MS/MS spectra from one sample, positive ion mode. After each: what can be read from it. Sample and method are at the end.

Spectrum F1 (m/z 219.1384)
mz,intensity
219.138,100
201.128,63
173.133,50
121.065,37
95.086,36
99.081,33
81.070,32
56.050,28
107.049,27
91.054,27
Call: Composition C14H19O2+; not identified further. (p = 1.00). Eluted at 217 s.
Assigned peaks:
- 219.138 C14H19O2+ (precursor)
- 201.128 C14H17O+ (H2O lost)
- 173.133 C13H17+ (CH2O2 lost)
- 121.065 C8H9O+ (C6H10O lost)
- 107.049 C7H7O+
- 99.081 C6H11O+
- 95.086 C7H11+
- 91.054 C7H7+
- 81.070 C6H9+

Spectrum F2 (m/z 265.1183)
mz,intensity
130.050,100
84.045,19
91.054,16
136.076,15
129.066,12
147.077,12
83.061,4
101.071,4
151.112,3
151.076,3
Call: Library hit: Phenylacetylglutamine; C13H16N2O4; [M+H]+; NC(=O)CCC(NC(=O)Cc1ccccc1)C(=O)O. Eluted at 236 s.
Assigned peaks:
- 147.077 C5H11N2O3+
- 136.076 C8H10NO+
- 130.050 C5H8NO3+
- 129.066 C5H9N2O2+
- 101.071 C4H9N2O+
- 91.054 C7H7+ benzyl/tropylium
- 84.045 C4H6NO+
- 83.061 C4H7N2+

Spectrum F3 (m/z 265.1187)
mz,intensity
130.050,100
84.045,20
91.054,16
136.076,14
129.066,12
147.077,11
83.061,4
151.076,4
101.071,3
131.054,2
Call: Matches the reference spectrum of Phenylacetylglutamine. Formula C13H16N2O4, ion [M+H]+, structure NC(=O)CCC(NC(=O)Cc1ccccc1)C(=O)O. Eluted at 268 s.
Assigned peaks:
- 147.077 C5H11N2O3+
- 136.076 C8H10NO+
- 130.050 C5H8NO3+
- 129.066 C5H9N2O2+
- 101.071 C4H9N2O+
- 91.054 C7H7+ benzyl/tropylium
- 84.045 C4H6NO+
- 83.061 C4H7N2+

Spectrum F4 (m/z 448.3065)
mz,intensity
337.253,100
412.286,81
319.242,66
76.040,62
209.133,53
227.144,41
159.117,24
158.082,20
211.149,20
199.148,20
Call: Composition C26H42NO5+; not identified further. (p = 1.00). Eluted at 208 s.
Assigned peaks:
- 412.286 C26H38NO3+ (2 H2O lost)
- 337.253 C24H33O+
- 319.242 C24H31+
- 227.144 C16H19O+
- 211.149 C16H19+
- 209.133 C16H17+
- 199.148 C15H19+
- 159.117 C12H15+
- 158.082 C7H12NO3+
- 76.040 C2H6NO2+

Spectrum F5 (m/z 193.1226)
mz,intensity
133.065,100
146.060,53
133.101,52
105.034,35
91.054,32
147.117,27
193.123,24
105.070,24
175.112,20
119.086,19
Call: Composition C12H17O2+; not identified further. (p = 1.00). Eluted at 272 s.
Chance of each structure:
- Jasmonic acid, CCC=CCC1C(=O)CCC1CC(=O)O as [M+H-H2O]+ (0.27)
- CC1(C)C2CC=C(C=CC(=O)O)C1C2 as [M+H]+ (0.08)
- other (0.65)
Assigned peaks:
- 193.123 C12H17O2+ (precursor)
- 175.112 C12H15O+ (H2O lost)
- 147.117 C11H15+ (CH2O2 lost)
- 133.101 C10H13+ (C2H4O2 lost)
- 133.065 C9H9O+ (C3H8O lost)
- 119.086 C9H11+ (C3H6O2 lost)
- 105.070 C8H9+ (C4H8O2 lost)
- 105.034 C7H5O+ (C5H12O lost)
- 91.054 C7H7+

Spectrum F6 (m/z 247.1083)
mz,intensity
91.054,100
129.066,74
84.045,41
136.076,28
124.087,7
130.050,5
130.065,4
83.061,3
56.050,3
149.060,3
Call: Level 2: Antineoplaston A10 | C13H14N2O3 | [M+H]+ | O=C1CCC(NC(=O)Cc2ccccc2)C(=O)N1. Eluted at 259 s.
Assigned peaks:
- 136.076 C8H10NO+
- 129.066 C5H9N2O2+
- 91.054 C7H7+ benzyl/tropylium
- 84.045 C4H6NO+
- 83.061 C4H7N2+
- 56.050 C3H6N+

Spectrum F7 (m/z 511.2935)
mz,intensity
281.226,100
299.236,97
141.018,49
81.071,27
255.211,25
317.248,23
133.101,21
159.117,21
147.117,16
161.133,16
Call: Likely formula C27H42O9 ([M+H]+, ion C27H43O9+). Class: Steroids and steroid derivatives. (p = 0.95). Eluted at 222 s.
Assigned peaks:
- 317.248 C21H33O2+
- 299.236 C21H31O+
- 281.226 C21H29+
- 255.211 C19H27+
- 161.133 C12H17+
- 159.117 C12H15+
- 147.117 C11H15+
- 141.018 C6H5O4+
- 133.101 C10H13+

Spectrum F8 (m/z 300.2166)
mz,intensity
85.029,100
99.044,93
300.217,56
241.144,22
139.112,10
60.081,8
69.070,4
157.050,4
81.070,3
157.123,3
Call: Level 3: CAR 9:1 | C16H29NO4 | [M+H]+. Eluted at 201 s.
Assigned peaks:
- 300.217 C16H30NO4+ (precursor)
- 241.144 C13H21O4+ (C3H9N lost)
- 139.112 C9H15O+
- 99.044 C5H7O2+
- 85.029 C4H5O2+
- 69.070 C5H9+
- 60.081 C3H10N+

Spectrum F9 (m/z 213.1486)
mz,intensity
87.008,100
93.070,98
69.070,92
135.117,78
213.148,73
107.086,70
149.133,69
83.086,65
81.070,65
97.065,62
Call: Composition C12H21O3+; not identified further. (p = 1.00). Eluted at 237 s.
Assigned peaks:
- 213.148 C12H21O3+ (precursor)
- 149.133 C11H17+ (CH2O2 + H2O lost)
- 135.117 C10H15+ (C2H6O3 lost)
- 107.086 C8H11+
- 97.065 C6H9O+
- 93.070 C7H9+
- 87.008 C3H3O3+
- 83.086 C6H11+
- 81.070 C6H9+
- 69.070 C5H9+

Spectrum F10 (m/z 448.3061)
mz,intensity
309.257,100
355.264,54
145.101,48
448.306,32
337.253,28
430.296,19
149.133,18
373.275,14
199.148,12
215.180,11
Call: Composition C26H42NO5+; not identified further. Class: Steroids and steroid derivatives. (p = 1.00). Eluted at 249 s.
Assigned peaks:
- 448.306 C26H42NO5+ (precursor)
- 430.296 C26H40NO4+ (H2O lost)
- 373.275 C24H37O3+ (C2H5NO2 lost)
- 355.264 C24H35O2+ (C2H7NO3 lost)
- 337.253 C24H33O+
- 309.257 C23H33+
- 215.180 C16H23+
- 199.148 C15H19+
- 149.133 C11H17+
- 145.101 C11H13+

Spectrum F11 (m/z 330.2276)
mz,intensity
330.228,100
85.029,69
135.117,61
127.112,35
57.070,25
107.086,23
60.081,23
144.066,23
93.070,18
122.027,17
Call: Lipid: CAR 10:1;O (C17H31NO5, [M+H]+). Eluted at 211 s.
Assigned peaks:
- 330.228 C17H32NO5+ (precursor)
- 144.066 C6H10NO3+
- 135.117 C10H15+
- 127.112 C8H15O+
- 107.086 C8H11+
- 93.070 C7H9+
- 85.029 C4H5O2+
- 60.081 C3H10N+
- 57.070 C4H9+

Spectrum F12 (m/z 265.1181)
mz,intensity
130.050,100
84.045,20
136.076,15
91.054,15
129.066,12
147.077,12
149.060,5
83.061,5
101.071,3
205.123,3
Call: Level 2: Phenylacetylglutamine | C13H16N2O4 | [M+H]+ | NC(=O)CCC(NC(=O)Cc1ccccc1)C(=O)O. Eluted at 247 s.
Assigned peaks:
- 147.077 C5H11N2O3+
- 136.076 C8H10NO+
- 130.050 C5H8NO3+
- 129.066 C5H9N2O2+
- 101.071 C4H9N2O+
- 91.054 C7H7+ benzyl/tropylium
- 84.045 C4H6NO+
- 83.061 C4H7N2+

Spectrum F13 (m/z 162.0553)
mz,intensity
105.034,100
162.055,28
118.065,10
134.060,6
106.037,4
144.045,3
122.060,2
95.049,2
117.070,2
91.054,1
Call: Composition C9H8NO2+; not identified further. (p = 0.99). Eluted at 265 s.
Assigned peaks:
- 162.055 C9H8NO2+ (precursor)
- 134.060 C8H8NO+ (CO lost)
- 118.065 C8H8N+ (CO2 lost)
- 105.034 C7H5O+ (C2H3NO lost)

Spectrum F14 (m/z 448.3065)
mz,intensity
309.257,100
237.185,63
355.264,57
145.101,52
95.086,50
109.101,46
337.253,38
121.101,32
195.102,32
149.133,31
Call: Composition C26H42NO5+; not identified further. (p = 1.00). Eluted at 219 s.
Assigned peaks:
- 355.264 C24H35O2+ (C2H7NO3 lost)
- 337.253 C24H33O+
- 309.257 C23H33+
- 237.185 C15H25O2+
- 195.102 C11H15O3+
- 149.133 C11H17+
- 145.101 C11H13+
- 121.101 C9H13+
- 109.101 C8H13+
- 95.086 C7H11+

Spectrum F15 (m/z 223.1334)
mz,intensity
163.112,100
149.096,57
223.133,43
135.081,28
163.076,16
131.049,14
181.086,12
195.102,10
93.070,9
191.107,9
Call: Composition C13H19O3+; not identified further. (p = 1.00). Eluted at 241 s.
Assigned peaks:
- 223.133 C13H19O3+ (precursor)
- 195.102 C11H15O3+ (C2H4 lost)
- 191.107 C12H15O2+ (CH4O lost)
- 181.086 C10H13O3+ (C3H6 lost)
- 163.112 C11H15O+ (C2H4O2 lost)
- 163.076 C10H11O2+ (C3H8O lost)
- 149.096 C10H13O+ (C3H6O2 lost)
- 135.081 C9H11O+ (C4H8O2 lost)
- 93.070 C7H9+

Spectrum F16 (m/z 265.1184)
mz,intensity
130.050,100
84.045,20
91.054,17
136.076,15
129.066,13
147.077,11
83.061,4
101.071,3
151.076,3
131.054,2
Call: Phenylacetylglutamine, C13H16N2O4, [M+H]+, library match (level 2). SMILES O=C(O)C(CCC(N)=O)NC(=O)Cc1ccccc1 No standard was run, so an isomer is possible. Eluted at 258 s.
Assigned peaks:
- 147.077 C5H11N2O3+
- 136.076 C8H10NO+
- 130.050 C5H8NO3+
- 129.066 C5H9N2O2+
- 101.071 C4H9N2O+
- 91.054 C7H7+ benzyl/tropylium
- 84.045 C4H6NO+
- 83.061 C4H7N2+

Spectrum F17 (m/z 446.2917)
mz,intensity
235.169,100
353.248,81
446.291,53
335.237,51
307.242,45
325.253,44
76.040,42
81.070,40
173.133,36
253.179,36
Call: Composition C26H40NO5+; not identified further. Class: Steroids and steroid derivatives. (p = 0.99). Eluted at 220 s.
Assigned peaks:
- 446.291 C26H40NO5+ (precursor)
- 353.248 C24H33O2+ (C2H7NO3 lost)
- 335.237 C24H31O+
- 325.253 C23H33O+
- 307.242 C23H31+
- 253.179 C15H25O3+
- 235.169 C15H23O2+
- 173.133 C13H17+
- 81.070 C6H9+
- 76.040 C2H6NO2+

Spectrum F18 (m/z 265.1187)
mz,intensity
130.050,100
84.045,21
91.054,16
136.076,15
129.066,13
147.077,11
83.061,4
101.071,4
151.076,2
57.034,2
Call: Putatively Phenylacetylglutamine (C13H16N2O4, [M+H]+): NC(=O)CCC(NC(=O)Cc1ccccc1)C(=O)O. Eluted at 213 s.
Assigned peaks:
- 147.077 C5H11N2O3+
- 136.076 C8H10NO+
- 130.050 C5H8NO3+
- 129.066 C5H9N2O2+
- 101.071 C4H9N2O+
- 91.054 C7H7+ benzyl/tropylium
- 84.045 C4H6NO+
- 83.061 C4H7N2+

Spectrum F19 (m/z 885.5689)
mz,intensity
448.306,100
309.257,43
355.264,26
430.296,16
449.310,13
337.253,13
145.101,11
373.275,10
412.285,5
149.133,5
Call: Unassigned. Eluted at 249 s.

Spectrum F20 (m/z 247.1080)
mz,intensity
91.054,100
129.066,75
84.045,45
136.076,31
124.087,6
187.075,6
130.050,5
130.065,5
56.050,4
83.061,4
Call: Antineoplaston A10, C13H14N2O3, [M+H]+, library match (level 2). SMILES C1(=O)CCC(NC(=O)Cc2ccccc2)C(=O)N1. Eluted at 248 s.
Assigned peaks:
- 136.076 C8H10NO+
- 129.066 C5H9N2O2+
- 91.054 C7H7+ benzyl/tropylium
- 84.045 C4H6NO+
- 83.061 C4H7N2+
- 56.050 C3H6N+

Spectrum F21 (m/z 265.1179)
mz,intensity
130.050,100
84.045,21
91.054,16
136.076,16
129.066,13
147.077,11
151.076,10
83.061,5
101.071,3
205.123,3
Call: Phenylacetylglutamine, C13H16N2O4, [M+H]+, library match (level 2). SMILES OC(=O)C(CCC(N)=O)NC(=O)Cc1ccccc1. Eluted at 224 s.
Assigned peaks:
- 147.077 C5H11N2O3+
- 136.076 C8H10NO+
- 130.050 C5H8NO3+
- 129.066 C5H9N2O2+
- 101.071 C4H9N2O+
- 91.054 C7H7+ benzyl/tropylium
- 84.045 C4H6NO+
- 83.061 C4H7N2+

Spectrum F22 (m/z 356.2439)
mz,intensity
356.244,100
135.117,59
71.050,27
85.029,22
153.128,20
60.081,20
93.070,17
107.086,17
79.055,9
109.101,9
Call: Likely formula C19H33NO5 ([M+H]+, ion C19H34NO5+). (p = 0.95). Eluted at 210 s.
Assigned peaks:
- 356.244 C19H34NO5+ (precursor)
- 153.128 C10H17O+
- 135.117 C10H15+
- 109.101 C8H13+
- 107.086 C8H11+
- 93.070 C7H9+
- 85.029 C4H5O2+
- 79.055 C6H7+
- 71.050 C4H7O+
- 60.081 C3H10N+

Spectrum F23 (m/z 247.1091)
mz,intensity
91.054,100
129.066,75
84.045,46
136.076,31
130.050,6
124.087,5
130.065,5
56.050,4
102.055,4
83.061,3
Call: [M+H]+, C13H14N2O3, O=C1CCC(NC(=O)Cc2ccccc2)C(=O)N1, Antineoplaston A10 [level 2]. Eluted at 237 s.
Assigned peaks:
- 136.076 C8H10NO+
- 129.066 C5H9N2O2+
- 91.054 C7H7+ benzyl/tropylium
- 84.045 C4H6NO+
- 83.061 C4H7N2+
- 56.050 C3H6N+

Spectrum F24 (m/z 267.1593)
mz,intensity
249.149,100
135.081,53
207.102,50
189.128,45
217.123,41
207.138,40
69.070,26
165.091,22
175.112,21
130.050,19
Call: Composition C15H23O4+; not identified further. (p = 1.00). Eluted at 201 s.
Assigned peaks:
- 249.149 C15H21O3+ (H2O lost)
- 217.123 C14H17O2+ (CH6O2 lost)
- 207.138 C13H19O2+ (C2H4O2 lost)
- 207.102 C12H15O3+ (C3H8O lost)
- 189.128 C13H17O+ (C2H6O3 lost)
- 175.112 C12H15O+ (C3H8O3 lost)
- 165.091 C10H13O2+
- 135.081 C9H11O+
- 69.070 C5H9+

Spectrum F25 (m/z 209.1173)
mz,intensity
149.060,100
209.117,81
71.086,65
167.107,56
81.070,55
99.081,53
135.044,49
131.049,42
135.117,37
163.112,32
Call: Composition C12H17O3+; not identified further. (p = 0.99). Eluted at 214 s.
Assigned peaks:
- 209.117 C12H17O3+ (precursor)
- 167.107 C10H15O2+ (C2H2O lost)
- 163.112 C11H15O+ (CH2O2 lost)
- 149.060 C9H9O2+ (C3H8O lost)
- 135.117 C10H15+ (C2H2O3 lost)
- 135.044 C8H7O2+ (C4H10O lost)
- 131.049 C9H7O+ (C3H10O2 lost)
- 99.081 C6H11O+
- 81.070 C6H9+
- 71.086 C5H11+

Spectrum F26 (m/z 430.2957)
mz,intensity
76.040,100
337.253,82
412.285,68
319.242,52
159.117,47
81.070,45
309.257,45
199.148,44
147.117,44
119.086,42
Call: Composition C26H40NO4+; not identified further. (p = 1.00). Eluted at 224 s.
Assigned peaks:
- 412.285 C26H38NO3+ (H2O lost)
- 337.253 C24H33O+ (C2H7NO3 lost)
- 319.242 C24H31+
- 309.257 C23H33+
- 199.148 C15H19+
- 159.117 C12H15+
- 147.117 C11H15+
- 119.086 C9H11+
- 81.070 C6H9+
- 76.040 C2H6NO2+

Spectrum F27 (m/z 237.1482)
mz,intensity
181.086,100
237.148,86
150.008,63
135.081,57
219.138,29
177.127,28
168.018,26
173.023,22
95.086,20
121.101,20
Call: Composition C14H21O3+; not identified further. (p = 0.99). Eluted at 245 s.
Assigned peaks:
- 237.148 C14H21O3+ (precursor)
- 219.138 C14H19O2+ (H2O lost)
- 181.086 C10H13O3+ (C4H8 lost)
- 177.127 C12H17O+ (C2H4O2 lost)
- 135.081 C9H11O+
- 121.101 C9H13+
- 95.086 C7H11+

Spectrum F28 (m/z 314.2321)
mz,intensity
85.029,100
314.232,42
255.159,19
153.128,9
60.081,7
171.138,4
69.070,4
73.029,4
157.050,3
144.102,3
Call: [M]+ of CAR 10:1, C17H32NO4; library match, given at the level the spectrum supports. Double-bond position and branching are not determined. Eluted at 227 s.
Assigned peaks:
- 314.232 C17H32NO4+ (precursor)
- 255.159 C14H23O4+ (C3H9N lost)
- 153.128 C10H17O+
- 85.029 C4H5O2+
- 60.081 C3H10N+

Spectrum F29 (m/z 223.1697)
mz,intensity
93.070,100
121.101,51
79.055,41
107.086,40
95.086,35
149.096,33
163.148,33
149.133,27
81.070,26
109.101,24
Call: Composition C14H23O2+; not identified further. (p = 1.00). Eluted at 209 s.
Assigned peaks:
- 163.148 C12H19+ (C2H4O2 lost)
- 149.133 C11H17+ (C3H6O2 lost)
- 149.096 C10H13O+ (C4H10O lost)
- 121.101 C9H13+
- 109.101 C8H13+
- 107.086 C8H11+
- 95.086 C7H11+
- 93.070 C7H9+
- 81.070 C6H9+
- 79.055 C6H7+

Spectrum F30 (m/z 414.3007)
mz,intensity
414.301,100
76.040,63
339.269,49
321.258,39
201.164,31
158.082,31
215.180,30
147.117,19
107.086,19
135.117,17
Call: Composition C26H40NO3+; not identified further. Class: Steroids and steroid derivatives. May be an in-source fragment. (p = 1.00). Eluted at 246 s.
Assigned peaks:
- 414.301 C26H40NO3+ (precursor)
- 339.269 C24H35O+ (C2H5NO2 lost)
- 321.258 C24H33+ (C2H7NO3 lost)
- 215.180 C16H23+
- 201.164 C15H21+
- 158.082 C7H12NO3+
- 147.117 C11H15+
- 135.117 C10H15+
- 107.086 C8H11+
- 76.040 C2H6NO2+

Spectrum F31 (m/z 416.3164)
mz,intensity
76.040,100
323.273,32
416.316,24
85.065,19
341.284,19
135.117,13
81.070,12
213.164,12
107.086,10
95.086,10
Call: Composition C26H42NO3+; not identified further. (p = 1.00). Eluted at 268 s.
Assigned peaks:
- 416.316 C26H42NO3+ (precursor)
- 341.284 C24H37O+ (C2H5NO2 lost)
- 323.273 C24H35+ (C2H7NO3 lost)
- 213.164 C16H21+
- 135.117 C10H15+
- 107.086 C8H11+
- 95.086 C7H11+
- 85.065 C5H9O+
- 81.070 C6H9+
- 76.040 C2H6NO2+

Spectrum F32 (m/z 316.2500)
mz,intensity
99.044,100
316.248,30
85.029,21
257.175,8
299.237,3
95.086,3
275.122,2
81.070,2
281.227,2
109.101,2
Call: Composition C17H34NO4+; not identified further. (p = 1.00). Eluted at 242 s.
Assigned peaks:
- 316.248 C17H34NO4+ (precursor)
- 257.175 C14H25O4+ (C3H9N lost)
- 99.044 C5H7O2+
- 85.029 C4H5O2+

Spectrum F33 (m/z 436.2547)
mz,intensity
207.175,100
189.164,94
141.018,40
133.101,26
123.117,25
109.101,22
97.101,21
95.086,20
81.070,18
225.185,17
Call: Likely formula C20H34O9 ([M+NH4]+, ion C20H38NO9+). (p = 0.95). Eluted at 225 s.
Assigned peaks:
- 225.185 C14H25O2+
- 207.175 C14H23O+
- 189.164 C14H21+
- 141.018 C6H5O4+
- 133.101 C10H13+
- 123.117 C9H15+
- 109.101 C8H13+
- 97.101 C7H13+
- 95.086 C7H11+
- 81.070 C6H9+

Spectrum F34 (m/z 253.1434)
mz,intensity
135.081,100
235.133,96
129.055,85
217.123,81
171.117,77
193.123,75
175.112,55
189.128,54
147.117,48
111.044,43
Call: Composition C14H21O4+; not identified further. (p = 1.00). Eluted at 202 s.
Assigned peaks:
- 235.133 C14H19O3+ (H2O lost)
- 217.123 C14H17O2+ (2 H2O lost)
- 193.123 C12H17O2+ (C2H4O2 lost)
- 189.128 C13H17O+ (CH2O2 + H2O lost)
- 175.112 C12H15O+ (C2H6O3 lost)
- 171.117 C13H15+ (CH6O4 lost)
- 147.117 C11H15+
- 135.081 C9H11O+
- 129.055 C6H9O3+
- 111.044 C6H7O2+

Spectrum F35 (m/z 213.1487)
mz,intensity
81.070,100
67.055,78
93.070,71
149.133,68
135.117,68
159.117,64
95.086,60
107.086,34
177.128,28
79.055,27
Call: Composition C12H21O3+; not identified further. (p = 1.00). Eluted at 218 s.
Assigned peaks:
- 177.128 C12H17O+ (2 H2O lost)
- 159.117 C12H15+ (3 H2O lost)
- 149.133 C11H17+ (CH2O2 + H2O lost)
- 135.117 C10H15+ (C2H6O3 lost)
- 107.086 C8H11+
- 95.086 C7H11+
- 93.070 C7H9+
- 81.070 C6H9+
- 79.055 C6H7+
- 67.055 C5H7+

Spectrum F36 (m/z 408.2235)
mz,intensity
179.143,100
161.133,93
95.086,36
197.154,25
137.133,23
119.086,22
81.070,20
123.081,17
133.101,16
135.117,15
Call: Likely formula C18H30O9 ([M+NH4]+, ion C18H34NO9+). (p = 0.96). Eluted at 213 s.
Assigned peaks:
- 197.154 C12H21O2+
- 179.143 C12H19O+
- 161.133 C12H17+
- 137.133 C10H17+
- 135.117 C10H15+
- 133.101 C10H13+
- 123.081 C8H11O+
- 119.086 C9H11+
- 95.086 C7H11+
- 81.070 C6H9+

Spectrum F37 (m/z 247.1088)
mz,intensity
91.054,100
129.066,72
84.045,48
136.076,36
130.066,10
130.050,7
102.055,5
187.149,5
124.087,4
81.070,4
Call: Tentative: Antineoplaston A10 (C13H14N2O3, [M+H]+), O=C1CCC(NC(=O)Cc2ccccc2)C(=O)N1, or a close isomer. Eluted at 205 s.
Assigned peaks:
- 136.076 C8H10NO+
- 129.066 C5H9N2O2+
- 91.054 C7H7+
- 84.045 C4H6NO+

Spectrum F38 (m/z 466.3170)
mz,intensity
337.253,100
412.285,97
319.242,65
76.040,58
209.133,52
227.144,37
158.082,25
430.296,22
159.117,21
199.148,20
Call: glycocholic acid, C26H43NO6, [M+H]+, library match (level 2). SMILES CC(CCC(=O)NCC(=O)O)C1CCC2C3C(O)CC4CC(O)CCC4(C)C3CC(O)C12C. Eluted at 210 s.
Assigned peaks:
- 430.296 C26H40NO4+ (2 H2O lost)
- 412.285 C26H38NO3+ (3 H2O lost)
- 337.253 C24H33O+
- 319.242 C24H31+
- 227.144 C16H19O+
- 209.133 C16H17+
- 199.148 C15H19+
- 159.117 C12H15+
- 158.082 C7H12NO3+
- 76.040 C2H6NO2+

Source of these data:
Sample origin: Homo sapiens
Mass spectrometer: Q Exactive
Material: urine
Extract: methanol
Method: C18 positive ESI, Q Exactive
Clinical group: healthy
Title: Amerindians UrbanizationGradient
Keywords: feces, urine, skin, urban
